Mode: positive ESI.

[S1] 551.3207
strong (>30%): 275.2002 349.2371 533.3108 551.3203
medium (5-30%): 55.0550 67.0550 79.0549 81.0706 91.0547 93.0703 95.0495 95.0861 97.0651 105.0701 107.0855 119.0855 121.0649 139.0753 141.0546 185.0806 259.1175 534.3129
Ion formula probably C30H47O9+. Confidence 0.70. Observed at 8.4 min.
Annotated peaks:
55.0550 = C4H7+
67.0550 = C5H7+
79.0549 = C6H7+
81.0706 = C6H9+
91.0547 = C7H7+
93.0703 = C7H9+
95.0495 = C6H7O+
95.0861 = C7H11+
97.0651 = C6H9O+
105.0701 = C8H9+
107.0855 = C8H11+
119.0855 = C9H11+
121.0649 = C8H9O+
139.0753 = C8H11O2+
141.0546 = C7H9O3+
185.0806 = C9H13O4+
259.1175 = C12H19O6+
275.2002 = C18H27O2+
349.2371 = C21H33O4+
533.3108 = C30H45O8+ loss of H2O
551.3203 = C30H47O9+ precursor

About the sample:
Study design: Arabidopsis Col-0 plants were locally inoculated with avirulent or virulent Pseudomonas syringae, or MgCl2 as control, to induce systemic acquired resistance. Metabolomics of local infected leaves and uninfected distal leaves was compared.
Sample: run type: pooled QC
Title: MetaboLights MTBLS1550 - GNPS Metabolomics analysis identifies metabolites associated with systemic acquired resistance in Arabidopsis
Keywords: GNPS Metabolomics MetaboLights
